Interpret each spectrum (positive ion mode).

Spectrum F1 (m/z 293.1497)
70.0660 51 C4H8N+
98.0607 11 C5H8NO+ (loss of C10H13NO3)
100.0764 4
107.0498 7 C7H7O+ (loss of C8H14N2O3)
112.0763 4 C6H10NO+ (loss of C9H11NO3)
119.0497 2
120.0812 3
130.0867 21 C6H12NO2+ (loss of C9H9NO2)
136.0761 67 C8H10NO+ (loss of C7H11NO3)
147.0445 3
150.0917 2
155.0818 7 C7H11N2O2+ (loss of C8H10O2)
217.1343 3
233.1288 6 C13H17N2O2+ (loss of C2H4O2)
245.1287 3
247.1452 5 C14H19N2O2+ (loss of CH2O2)
261.1240 100 C14H17N2O3+ (loss of CH4O)
263.1398 3
275.1399 8 C15H19N2O3+ (loss of H2O)
276.1241 2
293.1501 29 precursor
Identity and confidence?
C15H21N2O4+; most likely C15H20N2O4 as [M+H]+. No structure assigned. Confidence 0.96. RT 310 s.
Chance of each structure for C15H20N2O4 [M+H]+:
  13% COCCCC1NC(=O)C(Cc2ccc(O)cc2)NC1=O (in silico)
  87% not listed

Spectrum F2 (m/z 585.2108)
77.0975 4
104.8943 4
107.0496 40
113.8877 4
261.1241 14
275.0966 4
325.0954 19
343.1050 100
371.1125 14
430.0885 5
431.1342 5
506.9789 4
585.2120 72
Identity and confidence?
No annotation. RT 311 s.

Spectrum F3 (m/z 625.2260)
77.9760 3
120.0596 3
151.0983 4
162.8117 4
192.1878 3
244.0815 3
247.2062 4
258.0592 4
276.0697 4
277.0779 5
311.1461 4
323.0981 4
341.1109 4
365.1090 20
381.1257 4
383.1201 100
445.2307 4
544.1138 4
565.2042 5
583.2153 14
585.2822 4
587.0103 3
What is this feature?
Not annotated. RT 311 s.

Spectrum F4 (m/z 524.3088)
69.0780 2
70.0659 45 C4H8N+
105.8992 2
122.9468 2
126.0551 3
146.1289 2
183.1499 9 C10H19N2O+
195.1133 4
211.1444 10 C11H19N2O2+
217.1186 44 C9H17N2O4+
311.2999 3
314.1715 100 C14H24N3O5+
437.6762 2
524.3096 3 precursor
Annotation?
C25H42N5O7+; most likely C25H41N5O7 as [M+H]+. No structure assigned. Confidence 0.97. RT 316 s.
Chance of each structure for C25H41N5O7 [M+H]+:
  13% CCC(C)C(NC(=O)C1CCCN1)C(=O)N1CCCC1C(=O)N1CCCC1C(=O)NC(C(=O)O)C(C)O (in silico)
  87% not listed

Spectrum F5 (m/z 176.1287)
62.0610 100 C2H8NO+ (loss of C6H10O2)
69.0708 13 C5H9+ (loss of C3H9NO3)
98.9760 4
116.9865 4
120.0202 4
130.0656 10
140.1073 4
148.0761 4
158.0604 4
158.1178 10 C8H16NO2+ (loss of H2O)
176.1287 26 precursor
What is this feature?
C8H18NO3+; most likely C8H17NO3 as [M+H]+. No structure assigned. Class: Organonitrogen compounds. Confidence 0.97. RT 318 s.

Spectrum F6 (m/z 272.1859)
58.0661 100 C3H8N+
70.0660 3
81.0707 6 C6H9+ (loss of C8H17NO4)
84.0815 7 C5H10N+ (loss of C9H16O4)
115.0395 7 C5H7O3+ (loss of C9H19NO)
123.1174 28 C9H15+ (loss of C5H11NO4)
140.1439 7 C9H18N+ (loss of C5H8O4)
272.1863 100 precursor
What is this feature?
C14H26NO4+; most likely C14H25NO4 as [M+H]+. No structure assigned. Confidence 0.98. RT 319 s.
Chance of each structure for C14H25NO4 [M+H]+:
  25% COC(=O)CCC(=O)OC1CC(C)(C)NC(C)(C)C1
  23% CC1(C)CC(OC(=O)CCCC(=O)O)CC(C)(C)N1
  4% CC(CC(=O)OC1CC(C)(C)NC(C)(C)C1)C(=O)O
  48% not listed

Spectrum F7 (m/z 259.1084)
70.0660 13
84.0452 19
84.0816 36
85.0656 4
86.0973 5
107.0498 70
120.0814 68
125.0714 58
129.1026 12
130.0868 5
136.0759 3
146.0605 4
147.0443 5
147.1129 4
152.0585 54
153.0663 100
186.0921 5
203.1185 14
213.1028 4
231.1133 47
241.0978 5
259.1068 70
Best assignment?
No annotation. RT 321 s.

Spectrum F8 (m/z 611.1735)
97.0291 100 C5H5O2+
131.9936 3
136.0621 98 C5H6N5+
150.0778 14 C6H8N5+
176.1384 3
187.0960 3
227.0319 6
250.0941 15
263.2542 3
268.1046 6
323.0538 4
344.0771 4
362.0873 5 C11H17N5O7P+
389.3174 3
406.2243 3
462.1038 4
476.1193 27
495.9504 4
513.4494 3
514.5012 4
535.5171 3
Annotation?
C21H28N10O10P+; most likely C21H27N10O10P as [M+H]+. No structure assigned. Class: Purine nucleotides. Confidence 0.96. RT 322 s.

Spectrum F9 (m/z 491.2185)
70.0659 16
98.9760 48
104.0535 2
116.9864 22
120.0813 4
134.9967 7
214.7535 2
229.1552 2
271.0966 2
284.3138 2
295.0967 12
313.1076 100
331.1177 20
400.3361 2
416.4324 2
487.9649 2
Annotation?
Unassigned. RT 324 s.

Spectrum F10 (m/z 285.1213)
56.9403 2
70.0659 25 C4H8N+
84.0815 2
86.0971 4 C5H12N+ (loss of C9H6NNaO3)
90.9646 2
102.0557 2
110.0718 4
114.0554 18 C5H8NO2+ (loss of C9H10NNaO)
130.0655 11 C9H8N+ (loss of C5H10NNaO3)
138.0531 17 C5H9NNaO2+ (loss of C9H9NO)
144.0813 10 C10H10N+ (loss of C4H8NNaO3)
170.0601 16 C11H8NO+ (loss of C3H10NNaO2)
172.0764 3
185.0734 2
188.0687 87 C9H11NNaO2+ (loss of C5H7NO)
206.9523 3
220.7716 2
285.1219 100 precursor
Best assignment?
C14H18N2NaO3+; most likely C14H18N2O3 as [M+Na]+. No structure assigned. Confidence 0.96. RT 324 s.
Chance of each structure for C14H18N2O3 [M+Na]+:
  10% Prolylyphenylalanine, O=C(O)C(Cc1ccccc1)NC(=O)C1CCCN1
  90% not listed

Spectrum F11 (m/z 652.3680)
70.0659 59 C4H8N+
86.0974 8 C5H12N+
112.9210 9
140.8793 7
180.8545 9
181.0982 13 C9H13N2O2+
195.2113 6 C14H27+
208.1086 17 C10H14N3O2+
217.1188 40 C9H17N2O4+
264.7079 8
290.3533 7
297.9144 7
310.0130 8
314.1715 100 C14H24N3O5+
427.2557 9
458.5295 8
652.3683 30 precursor
Which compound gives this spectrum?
C30H50N7O9+; most likely C30H49N7O9 as [M+H]+. No structure assigned. Class: Polypeptides. Confidence 0.92. RT 327 s.

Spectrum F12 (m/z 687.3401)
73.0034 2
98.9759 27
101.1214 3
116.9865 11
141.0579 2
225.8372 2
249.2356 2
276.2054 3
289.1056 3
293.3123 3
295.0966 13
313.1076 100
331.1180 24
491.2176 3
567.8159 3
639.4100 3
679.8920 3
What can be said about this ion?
No annotation. RT 328 s.

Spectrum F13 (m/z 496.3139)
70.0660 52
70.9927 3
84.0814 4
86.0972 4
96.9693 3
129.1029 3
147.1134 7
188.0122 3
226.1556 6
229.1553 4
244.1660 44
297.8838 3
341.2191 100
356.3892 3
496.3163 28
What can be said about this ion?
Unassigned. RT 329 s.

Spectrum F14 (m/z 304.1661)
55.0551 6 C4H7+
70.0659 9 C4H8N+
72.0816 100 C4H10N+ valine immonium
84.0815 3 C5H10N+
127.0870 5 C6H11N2O+ (loss of C10H11NO2)
130.0656 7 C9H8N+ indolylmethyl (quinolinium)
132.0811 8 C9H10N+ from *Cc1c[nH]c2ccccc12
144.0811 12 C10H10N+ (loss of C6H12N2O3)
146.0603 8 C9H8NO+ (loss of C7H14N2O2)
159.0920 37 C10H11N2+ tryptophan immonium
170.0606 7 C11H8NO+ (loss of C5H14N2O2)
188.0711 96 C11H10NO2+ from *C(Cc1c[nH]c2ccccc12)C(=O)O
205.0977 76 C11H13N2O2+ from *NC(Cc1c[nH]c2ccccc12)C(=O)O
287.1402 17 C16H19N2O3+ (loss of NH3)
304.1660 24 precursor
Which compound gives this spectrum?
[M+H]+, C16H21N3O3, c1cccc2[nH]cc(CC(NC(=O)C(N)C(C)C)C(=O)O)c12, Val-trp [level 2]. RT 331 s.

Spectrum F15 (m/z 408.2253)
70.0659 16 C4H8N+
72.0815 2
84.0815 3
86.0971 8 C5H12N+
110.0719 100 C5H8N3+
156.0771 5 C6H10N3O2+
158.1335 2
170.9664 2
171.9536 2
174.8051 2
191.8636 2
235.1196 8 C11H15N4O2+ (loss of C8H15NO3)
238.9986 2
253.1302 3
293.1617 30 C14H21N4O3+ (loss of C5H9NO2)
408.2247 18 precursor
What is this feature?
C19H30N5O5+; most likely C19H29N5O5 as [M+H]+. No structure assigned. Confidence 0.98. RT 332 s.
Chance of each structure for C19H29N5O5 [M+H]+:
  9% CCC(C)C(NC(C)=O)C(=O)NC(Cc1cnc[nH]1)C(=O)N1CCCC1C(=O)O (in silico)
  6% CC(=O)NC(CC(C)C)C(=O)NC(Cc1cnc[nH]1)C(=O)N1CCCC1C(=O)O (in silico)
  85% not listed

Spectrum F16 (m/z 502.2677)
51.9961 4
55.9719 4
70.0660 24 C4H8N+
84.0815 35 C5H10N+
90.8782 4
116.0711 40 C5H10NO2+
120.0813 28 C8H10N+
129.1026 58 C6H13N2O+
151.1004 5
222.1245 28 C11H16N3O2+
240.1352 36 C11H18N3O3+
244.1296 6 C10H18N3O4+
263.1391 40
359.2083 8 C19H27N4O3+ (loss of C6H9NO3)
369.1930 42 C20H25N4O3+ (loss of C5H11NO3)
387.2033 100 C20H27N4O4+ (loss of C5H9NO2)
502.2675 37 precursor
What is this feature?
C25H36N5O6+; most likely C25H35N5O6 as [M+H]+. No structure assigned. Confidence 0.94. RT 335 s.
Chance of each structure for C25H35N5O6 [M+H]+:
  20% NCCCCC(NC(=O)C1CCC(=O)N1)C(=O)NC(Cc1ccccc1)C(=O)N1CCCC1C(=O)O (in silico)
  80% not listed

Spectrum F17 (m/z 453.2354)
70.0660 30 C4H8N+
72.0816 3
81.0281 3
84.0815 30 C5H10N+
89.0923 3
116.0711 16 C5H10NO2+
120.0813 3
120.9876 3
124.9022 3
149.0036 4
153.1391 63 C9H17N2+
181.1339 56 C10H17N2O+
209.1289 100 C11H17N2O2+
241.1189 5 C11H17N2O4+
253.9385 3
257.1137 4 C11H17N2O5+ (loss of C10H16N2O2)
314.2862 4
338.1716 45 C16H24N3O5+ (loss of C5H9NO2)
453.2350 12 precursor
What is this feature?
C21H33N4O7+; most likely C21H32N4O7 as [M+H]+. No structure assigned. Confidence 0.91. RT 338 s.

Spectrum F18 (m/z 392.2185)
70.0660 100 C4H8N+
84.0816 7 C5H10N+
86.0972 14 C5H12N+
96.9067 2
116.0712 9 C5H10NO2+
120.0813 9 C8H10N+
129.1026 10 C6H13N2O+
130.1060 3
136.0760 4 C8H10NO+
149.0236 20 C8H5O3+
150.0273 10
166.0867 7 C9H12NO2+
183.1500 4 C10H19N2O+
209.0929 3
211.1447 7 C11H19N2O2+ (loss of C9H11NO3)
217.1342 3
229.1552 4
245.1138 12 C10H17N2O5+ (loss of C10H13N)
263.1395 11 C14H19N2O3+ (loss of C6H11NO2)
277.1561 2
279.1342 43 C14H19N2O4+ (loss of C6H11NO)
392.2199 8 precursor
What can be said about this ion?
C20H30N3O5+; most likely C20H29N3O5 as [M+H]+. No structure assigned. Confidence 0.97. RT 339 s.

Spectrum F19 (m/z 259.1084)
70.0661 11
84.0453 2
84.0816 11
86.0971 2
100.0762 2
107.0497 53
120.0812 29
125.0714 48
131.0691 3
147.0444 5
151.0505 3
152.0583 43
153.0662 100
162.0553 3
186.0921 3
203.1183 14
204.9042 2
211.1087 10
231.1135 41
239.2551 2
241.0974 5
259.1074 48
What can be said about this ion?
No annotation. RT 341 s.

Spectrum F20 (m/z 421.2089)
70.0660 100 C4H8N+
84.0816 3
84.9827 3
86.0971 3
120.0815 7 C8H10N+
141.1026 40 C7H13N2O+
157.0981 5 C7H13N2O2+
162.0917 5 C10H12NO+
165.9744 3
166.0867 13 C9H12NO2+
169.0977 42 C8H13N2O2+
185.0928 11 C8H13N2O3+
207.1133 4 C11H15N2O2+
216.0481 3
235.1086 12 C12H15N2O3+ (loss of C8H14N2O3)
253.1192 23 C12H17N2O4+ (loss of C8H12N2O2)
256.1296 13 C11H18N3O4+ (loss of C9H11NO2)
308.1967 4
312.7197 3
331.2647 3
350.1718 25 C17H24N3O5+ (loss of C3H5NO)
421.2082 31 precursor
What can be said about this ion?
C20H29N4O6+; most likely C20H28N4O6 as [M+H]+. No structure assigned. Confidence 0.99. RT 342 s.
Chance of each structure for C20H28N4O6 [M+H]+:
  22% CC(N)C(=O)N1CCCC1C(=O)NC(CO)C(=O)NC(Cc1ccccc1)C(=O)O (in silico)
  78% not listed

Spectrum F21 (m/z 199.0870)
69.0707 4
70.0660 3
72.0819 3
74.0973 7
98.9758 3
100.0763 3
102.9689 11
111.1175 2
120.9795 5
143.0027 7
153.1026 2
181.0766 100 C12H9N2+ (loss of H2O)
181.0979 2
185.0132 5
199.0872 64 precursor
Identity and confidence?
C12H11N2O+; most likely C12H10N2O as [M+H]+. No structure assigned. Confidence 0.97. RT 342 s.

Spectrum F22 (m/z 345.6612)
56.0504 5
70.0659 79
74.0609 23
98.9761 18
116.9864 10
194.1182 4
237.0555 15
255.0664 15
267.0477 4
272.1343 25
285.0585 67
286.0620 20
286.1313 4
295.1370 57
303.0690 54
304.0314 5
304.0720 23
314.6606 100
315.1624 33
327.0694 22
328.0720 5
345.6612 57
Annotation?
No annotation. RT 344 s.

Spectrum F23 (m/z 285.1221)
56.0504 3 C3H6N+
70.0660 32 C4H8N+
86.0972 15 C5H12N+ (loss of C9H6NNaO3)
87.1003 2
110.0720 4
114.0556 21 C5H8NO2+ (loss of C9H10NNaO)
129.1024 4 C6H13N2O+ (loss of C8H5NaO2)
130.0656 10 C9H8N+ (loss of C5H10NNaO3)
138.0533 14 C5H9NNaO2+ (loss of C9H9NO)
138.9383 2
144.0812 7 C10H10N+ (loss of C4H8NNaO3)
153.1027 3
170.0607 16 C11H8NO+ (loss of C3H10NNaO2)
172.0765 3 C11H10NO+ (loss of C3H8NNaO2)
175.1201 2
188.0687 65 C9H11NNaO2+ (loss of C5H7NO)
207.0922 8 C14H11N2+ (loss of H7NaO3)
215.1398 2
228.1448 2
230.0142 2
267.1136 4
285.1218 100 precursor
Identity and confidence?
C14H18N2NaO3+; most likely C14H18N2O3 as [M+Na]+. No structure assigned. Confidence 0.95. RT 345 s.
Chance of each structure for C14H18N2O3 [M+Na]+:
  10% Prolylyphenylalanine, O=C(O)C(Cc1ccccc1)NC(=O)C1CCCN1
  90% not listed

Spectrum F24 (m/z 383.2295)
70.0660 36 C4H8N+
74.9472 2
79.9989 2
81.9235 2
84.0814 4
86.0971 25 C5H12N+
103.8682 2
105.8958 2
110.0720 3
110.1250 3
116.0712 16 C5H10NO2+
120.0819 3
120.9967 3
127.0871 54 C6H11N2O+
131.0222 3
144.1120 2
155.0819 100 C7H11N2O2+
210.1180 3
229.1550 3
240.1710 17 C12H22N3O2+ (loss of C6H9NO3)
268.1664 16 C13H22N3O3+ (loss of C5H9NO2)
365.0278 3
What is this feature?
C18H31N4O5+; most likely C18H30N4O5 as [M+H]+. No structure assigned. Confidence 0.97. RT 346 s.
Chance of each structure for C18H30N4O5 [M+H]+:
  21% CCC(C)C(NC(=O)C1CCCN1C(=O)CN)C(=O)N1CCCC1C(=O)O
  8% CC(C)CC(NC(=O)C1CCCN1C(=O)CN)C(=O)N1CCCC1C(=O)O (in silico)
  71% not listed

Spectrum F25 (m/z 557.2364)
52.9106 5
54.0742 5
70.0660 100 C4H8N+
76.9330 5
80.8678 5
84.0451 5 C4H6NO+
84.0815 13 C5H10N+
124.8961 5
130.0657 12 C9H8N+
144.0813 58 C10H10N+
147.0767 7 C5H11N2O3+
168.0613 6 C3H10N3O5+
171.0919 60 C11H11N2+
199.0867 19 C12H11N2O+
199.1083 7 C9H15N2O3+
240.1503 21 C15H18N3+
268.1448 23 C16H18N3O+
270.2676 6
296.1396 35 C17H18N3O2+
407.8596 6
411.1672 41 C21H23N4O5+ (loss of C5H10N2O3)
557.2384 44 precursor
Identity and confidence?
C26H33N6O8+; most likely C26H32N6O8 as [M+H]+. No structure assigned. Confidence 0.95. RT 346 s.
Chance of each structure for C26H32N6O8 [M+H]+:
  10% NC(=O)CCC(NC(=O)C(CC(=O)O)NC(=O)C1Cc2c([nH]c3ccccc23)CN1C(=O)C1CCCN1)C(=O)O (in silico)
  90% not listed

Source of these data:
Organism: Bacillus amyloliquefaciens
Mass spectrometer: Q Exactive
Preparation in this study: Strains cultured, extracted and analyzed by LC-MS/MS on a Q Exactive.
Strain: GZYCT-4
Study: Tiny Earth JGI strains Batch 1
